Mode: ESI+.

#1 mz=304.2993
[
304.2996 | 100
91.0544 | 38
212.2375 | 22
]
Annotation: Fragments: 212.2375 C14H30N+, 91.0544 C7H7+. Ion formula C21H38N+; adduct and structure open. Likely class: Benzene and substituted derivatives. Observed at 310 s.

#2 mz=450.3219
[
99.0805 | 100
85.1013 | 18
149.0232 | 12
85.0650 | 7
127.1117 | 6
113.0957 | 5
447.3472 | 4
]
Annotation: Ion formula C26H44NO5+; adduct and structure open. Observed at 338 s.

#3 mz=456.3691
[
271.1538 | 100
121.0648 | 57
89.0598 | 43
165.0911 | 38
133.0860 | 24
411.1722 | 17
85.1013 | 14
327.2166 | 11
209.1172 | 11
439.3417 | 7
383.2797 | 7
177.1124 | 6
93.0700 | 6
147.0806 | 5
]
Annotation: Ion C26H50NO5+, likely [M+NH4]+ of C26H46O5; structure open. Observed at 340 s.

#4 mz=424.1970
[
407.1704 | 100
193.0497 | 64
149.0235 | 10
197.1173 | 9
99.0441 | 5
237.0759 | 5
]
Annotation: Ion C21H30NO8+, likely [M+NH4]+ of C21H26O8; structure open. Likely class: Carboxylic acids and derivatives. Observed at 303 s.

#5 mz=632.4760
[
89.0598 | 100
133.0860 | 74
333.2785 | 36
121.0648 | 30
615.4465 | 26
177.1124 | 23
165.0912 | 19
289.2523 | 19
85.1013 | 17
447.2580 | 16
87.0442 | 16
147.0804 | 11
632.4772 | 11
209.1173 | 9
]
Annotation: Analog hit: Nonoxynol-9 | CCCCCCCCCc1ccc(OCCOCCOCCOCCOCCOCCOCCOCCOCCO)cc1 | [M+NH4]+ | delta -1.9793 | +CH2 -O. Formula C34H62O9, [M+NH4]+. The formula is firmer than the structure. Observed at 339 s.

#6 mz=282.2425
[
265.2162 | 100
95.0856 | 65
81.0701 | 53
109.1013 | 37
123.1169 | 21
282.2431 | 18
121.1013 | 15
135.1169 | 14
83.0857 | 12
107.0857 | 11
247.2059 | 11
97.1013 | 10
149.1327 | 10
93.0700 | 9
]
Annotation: Peaks explained: 265.2162 C17H29O2+, 109.1013 C8H13+, 95.0856 C7H11+, 81.0701 C6H9+. Ion formula C17H32NO2+; adduct and structure open. Observed at 305 s.

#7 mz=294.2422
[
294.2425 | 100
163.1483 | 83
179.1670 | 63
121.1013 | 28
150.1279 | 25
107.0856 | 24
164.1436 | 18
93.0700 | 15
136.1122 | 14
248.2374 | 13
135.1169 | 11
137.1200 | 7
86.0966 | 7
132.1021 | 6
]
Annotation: Fragments: 163.1483 C12H19+, 121.1013 C9H13+. Ion formula C18H32NO2+; adduct and structure open. Likely class: Carboxylic acids and derivatives. Observed at 304 s.

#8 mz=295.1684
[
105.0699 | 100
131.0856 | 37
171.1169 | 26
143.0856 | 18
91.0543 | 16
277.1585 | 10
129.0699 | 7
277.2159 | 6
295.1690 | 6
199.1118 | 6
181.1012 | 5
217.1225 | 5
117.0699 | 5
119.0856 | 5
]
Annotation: Fragments: 277.1585 C20H21O+, 171.1169 C13H15+, 143.0856 C11H11+, 131.0856 C10H11+, 105.0699 C8H9+, 91.0543 C7H7+. Ion C20H23O2+, likely [M+H]+ of C20H22O2; structure open. Observed at 319 s.

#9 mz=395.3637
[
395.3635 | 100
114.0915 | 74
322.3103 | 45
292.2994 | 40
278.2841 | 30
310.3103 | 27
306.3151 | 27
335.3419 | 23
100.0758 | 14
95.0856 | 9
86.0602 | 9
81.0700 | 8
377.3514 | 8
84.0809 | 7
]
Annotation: Ion formula C24H47N2O2+; adduct and structure open. Observed at 322 s.

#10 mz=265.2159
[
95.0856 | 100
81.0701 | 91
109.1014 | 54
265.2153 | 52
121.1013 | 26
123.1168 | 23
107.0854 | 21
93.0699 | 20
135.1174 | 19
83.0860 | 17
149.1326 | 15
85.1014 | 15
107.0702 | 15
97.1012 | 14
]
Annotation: Fragments: 95.0856 C7H11+, 81.0701 C6H9+. Ion formula C17H29O2+; adduct and structure open. Likely class: Fatty Acyls. Observed at 305 s.

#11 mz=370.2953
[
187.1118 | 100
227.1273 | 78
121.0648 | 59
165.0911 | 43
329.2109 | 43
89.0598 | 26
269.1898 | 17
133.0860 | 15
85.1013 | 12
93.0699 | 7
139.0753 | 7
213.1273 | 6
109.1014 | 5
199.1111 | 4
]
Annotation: Assigned ions: 227.1273 C12H19O4+, 187.1118 C13H15O+. Ion C21H40NO4+, likely [M+NH4]+ of C21H36O4; structure open. Likely class: Phenol ethers. Observed at 328 s.
Ranked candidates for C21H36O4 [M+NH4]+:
CCCCCCC(C)(C)c1ccc(OCCOCCOCCO)cc1 0.29
other 0.71

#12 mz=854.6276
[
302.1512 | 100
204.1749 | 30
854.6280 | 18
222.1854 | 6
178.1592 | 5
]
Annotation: Not annotated. Observed at 326 s.

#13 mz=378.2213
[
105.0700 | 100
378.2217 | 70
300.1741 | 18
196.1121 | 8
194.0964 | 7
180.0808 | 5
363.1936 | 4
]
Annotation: Ion C28H28N+, likely [M+H]+ of C28H27N; structure open. Likely class: Benzene and substituted derivatives. Observed at 341 s.
Ranked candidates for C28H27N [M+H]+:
4-(1-phenylethyl)-N-[4-(1-phenylethyl)phenyl]aniline, CC(c1ccccc1)c1ccc(Nc2ccc(C(C)c3ccccc3)cc2)cc1 0.30
2-(1-phenylethyl)-N-[2-(1-phenylethyl)phenyl]aniline, CC(c1ccccc1)c1ccccc1Nc1ccccc1C(C)c1ccccc1 0.11
3-(1-phenylethyl)-N-[3-(1-phenylethyl)phenyl]aniline, CC(c1ccccc1)c1cccc(Nc2cccc(C(C)c3ccccc3)c2)c1 0.06
other 0.53

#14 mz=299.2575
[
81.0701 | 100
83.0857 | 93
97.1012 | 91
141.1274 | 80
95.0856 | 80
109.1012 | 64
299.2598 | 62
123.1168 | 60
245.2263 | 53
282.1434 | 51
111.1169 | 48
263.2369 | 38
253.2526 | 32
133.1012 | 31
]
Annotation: Ion formula C18H35O3+; adduct and structure open. Observed at 328 s.

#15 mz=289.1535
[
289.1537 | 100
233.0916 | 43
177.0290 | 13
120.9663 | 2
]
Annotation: Ion C12H27NaO4P+, likely [M+Na]+ of C12H27O4P; structure open. Likely class: Organic phosphoric acids and derivatives. Observed at 309 s.
Ranked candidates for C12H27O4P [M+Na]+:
Triisobutyl phosphate, CC(C)COP(=O)(OCC(C)C)OCC(C)C 0.27
Tributyl phosphate, CCCCOP(=O)(OCCCC)OCCCC 0.06
other 0.67

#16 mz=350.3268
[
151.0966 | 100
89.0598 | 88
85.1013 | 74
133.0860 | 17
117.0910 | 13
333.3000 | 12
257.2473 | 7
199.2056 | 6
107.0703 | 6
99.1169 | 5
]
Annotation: Ion C19H44NO4+, likely [M+NH4]+ of C19H40O4; structure open. Likely class: Organooxygen compounds. Observed at 337 s.
Ranked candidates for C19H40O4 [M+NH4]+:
2-[2-(2-tridecoxyethoxy)ethoxy]ethanol, CCCCCCCCCCCCCOCCOCCOCCO 0.46
2-[2-[2-(11-methyldodecoxy)ethoxy]ethoxy]ethanol, CC(C)CCCCCCCCCCOCCOCCOCCO 0.05
CCCCCCCCCCCCOCCCOCCOCCO (in silico) 0.03
other 0.46

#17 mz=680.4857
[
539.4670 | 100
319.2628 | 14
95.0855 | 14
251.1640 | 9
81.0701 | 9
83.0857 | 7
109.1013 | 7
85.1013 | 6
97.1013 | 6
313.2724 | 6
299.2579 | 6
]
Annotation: Ion formula C35H71NO9P+; adduct and structure open. Likely class: Glycerophospholipids. Observed at 327 s.

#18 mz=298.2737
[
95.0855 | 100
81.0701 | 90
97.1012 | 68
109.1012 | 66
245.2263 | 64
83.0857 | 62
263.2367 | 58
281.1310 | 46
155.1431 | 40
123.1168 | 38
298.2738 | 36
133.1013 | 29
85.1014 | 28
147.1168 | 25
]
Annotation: Assigned ions: 245.2263 C18H29+, 109.1012 C8H13+, 97.1012 C7H13+, 95.0855 C7H11+, 83.0857 C6H11+, 81.0701 C6H9+. Ion formula C18H36NO2+; adduct and structure open. Likely class: Fatty Acyls. Observed at 319 s.

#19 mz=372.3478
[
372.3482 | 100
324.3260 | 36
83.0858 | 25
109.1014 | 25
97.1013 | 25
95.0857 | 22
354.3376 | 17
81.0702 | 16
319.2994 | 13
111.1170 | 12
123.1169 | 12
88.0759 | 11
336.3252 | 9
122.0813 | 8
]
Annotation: Main product ions: 354.3376 C22H44NO2+, 324.3260 C21H42NO+, 109.1014 C8H13+, 97.1013 C7H13+, 95.0857 C7H11+, 83.0858 C6H11+. Ion formula C22H46NO3+; adduct and structure open. Observed at 316 s.
Ranked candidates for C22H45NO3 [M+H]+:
N,N-bis(2-hydroxyethyl)octadec-9-en-1-amine oxide, CCCCCCCCC=CCCCCCCCC[N+]([O-])(CCO)CCO 0.11
other 0.89

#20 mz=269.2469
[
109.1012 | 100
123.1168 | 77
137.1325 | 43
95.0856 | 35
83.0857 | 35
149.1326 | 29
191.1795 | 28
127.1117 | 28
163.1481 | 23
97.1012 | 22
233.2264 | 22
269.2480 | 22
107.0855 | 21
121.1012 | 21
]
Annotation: Fragments: 137.1325 C10H17+, 123.1168 C9H15+, 109.1012 C8H13+. Ion C17H33O2+, likely [M+H]+ of C17H32O2; structure open. Observed at 320 s.

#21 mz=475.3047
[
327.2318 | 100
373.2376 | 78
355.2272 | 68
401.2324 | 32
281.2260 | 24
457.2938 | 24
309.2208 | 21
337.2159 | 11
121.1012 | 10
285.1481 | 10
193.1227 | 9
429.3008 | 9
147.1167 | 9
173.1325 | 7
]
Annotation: Ion formula C28H43O6+; adduct and structure open. Likely class: Prenol lipids. Observed at 329 s.

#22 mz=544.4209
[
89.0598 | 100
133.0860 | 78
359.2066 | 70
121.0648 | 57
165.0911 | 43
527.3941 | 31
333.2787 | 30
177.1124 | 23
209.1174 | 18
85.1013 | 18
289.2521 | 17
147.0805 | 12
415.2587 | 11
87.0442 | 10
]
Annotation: Ion C30H58NO7+, likely [M+NH4]+ of C30H54O7; structure open. Likely class: Benzene and substituted derivatives. Observed at 340 s.

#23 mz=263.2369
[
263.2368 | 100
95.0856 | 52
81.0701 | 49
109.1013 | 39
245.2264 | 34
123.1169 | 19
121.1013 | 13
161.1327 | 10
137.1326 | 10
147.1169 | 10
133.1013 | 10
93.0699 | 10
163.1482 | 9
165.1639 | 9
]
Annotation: Ion formula C18H31O+; adduct and structure open. Likely class: Fatty Acyls. Observed at 333 s.

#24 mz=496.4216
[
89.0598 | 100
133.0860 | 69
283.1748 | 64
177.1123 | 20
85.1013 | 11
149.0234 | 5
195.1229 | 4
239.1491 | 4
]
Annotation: Assigned ions: 283.1748 C12H27O7+, 195.1229 C8H19O5+, 85.1013 C6H13+. Ion C26H58NO7+, likely [M+NH4]+ of C26H54O7; structure open. Likely class: Organooxygen compounds. Observed at 342 s.
Ranked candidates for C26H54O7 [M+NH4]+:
3,6,9,12,15,18-Hexaoxadotriacontan-1-ol, CCCCCCCCCCCCCCOCCOCCOCCOCCOCCOCCO 0.30
CCCCCCCCCCCCC(C)OCCOCCOCCOCCOCCOCCO (in silico) 0.07
other 0.63

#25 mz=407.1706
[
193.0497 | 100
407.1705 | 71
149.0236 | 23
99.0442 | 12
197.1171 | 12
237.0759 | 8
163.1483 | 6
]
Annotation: Ion formula C21H27O8+; adduct and structure open. This ion alone may not settle the call. Observed at 304 s.

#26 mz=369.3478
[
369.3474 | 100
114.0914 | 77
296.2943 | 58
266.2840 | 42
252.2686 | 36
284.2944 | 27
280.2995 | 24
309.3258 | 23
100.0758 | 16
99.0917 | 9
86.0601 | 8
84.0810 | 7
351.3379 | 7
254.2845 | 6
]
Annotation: Fragments: 296.2943 C19H38NO+, 266.2840 C18H36N+, 114.0914 C6H12NO+. Ion formula C22H45N2O2+; adduct and structure open. Observed at 318 s.

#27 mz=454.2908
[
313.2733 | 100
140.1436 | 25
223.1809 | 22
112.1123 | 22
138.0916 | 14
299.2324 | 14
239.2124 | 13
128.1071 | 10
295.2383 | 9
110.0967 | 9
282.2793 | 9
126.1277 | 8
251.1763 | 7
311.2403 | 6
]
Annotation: Fragments are those of a lysophosphatidylethanolamine. Mass fits LPE 16:0, C21H44NO7P, as [M+H]+. Observed at 310 s.

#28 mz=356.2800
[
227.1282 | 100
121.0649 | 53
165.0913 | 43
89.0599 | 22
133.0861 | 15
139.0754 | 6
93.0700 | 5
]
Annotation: Ion formula C20H38NO4+; adduct and structure open. Likely class: Benzene and substituted derivatives. Observed at 317 s.

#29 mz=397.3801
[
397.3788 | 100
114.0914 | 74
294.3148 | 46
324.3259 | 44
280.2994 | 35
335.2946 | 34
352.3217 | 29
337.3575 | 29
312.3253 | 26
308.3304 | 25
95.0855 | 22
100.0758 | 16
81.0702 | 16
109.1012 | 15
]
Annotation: Ion formula C24H49N2O2+; adduct and structure open. Observed at 335 s.

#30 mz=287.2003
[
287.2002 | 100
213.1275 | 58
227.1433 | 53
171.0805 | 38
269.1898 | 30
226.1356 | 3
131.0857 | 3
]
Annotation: Main product ions: 227.1433 C16H19O+, 213.1275 C15H17O+. Ion formula C19H27O2+; adduct and structure open. Likely class: Prenol lipids. Observed at 298 s.

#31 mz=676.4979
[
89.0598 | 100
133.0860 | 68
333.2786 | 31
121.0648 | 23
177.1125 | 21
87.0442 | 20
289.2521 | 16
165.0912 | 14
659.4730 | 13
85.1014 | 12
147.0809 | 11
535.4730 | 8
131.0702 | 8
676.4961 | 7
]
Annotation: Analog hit: Nonoxynol-9 | CCCCCCCCCc1ccc(OCCOCCOCCOCCOCCOCCOCCOCCOCCO)cc1 | [M+NH4]+ | delta +42.0470 | +C3H6. Formula C36H66O10, [M+NH4]+. The scaffold is a hypothesis. Observed at 339 s.

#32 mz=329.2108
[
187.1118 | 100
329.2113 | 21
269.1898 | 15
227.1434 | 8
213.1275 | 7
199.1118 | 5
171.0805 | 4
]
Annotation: Ion formula C21H29O3+; adduct and structure open. Likely class: Prenol lipids. Observed at 329 s.

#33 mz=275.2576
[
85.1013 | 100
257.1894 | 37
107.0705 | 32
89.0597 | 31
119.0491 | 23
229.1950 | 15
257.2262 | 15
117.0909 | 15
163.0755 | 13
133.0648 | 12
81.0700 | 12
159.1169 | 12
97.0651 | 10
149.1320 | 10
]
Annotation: Main product ions: 117.0909 C6H13O2+, 107.0705 C4H11O3+, 85.1013 C6H13+. Ion C16H35O3+, likely [M+H]+ of C16H34O3; structure open. Observed at 333 s.

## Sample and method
Species: Amycolatopsis
MS platform: Q-Exactive
Preparation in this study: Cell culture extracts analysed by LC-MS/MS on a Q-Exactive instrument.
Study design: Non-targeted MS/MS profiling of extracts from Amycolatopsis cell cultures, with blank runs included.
Run details: method: Q-Exactive LC-MS/MS; material: cell culture extract
Data set: Amycolatopsis Extracts
Accession: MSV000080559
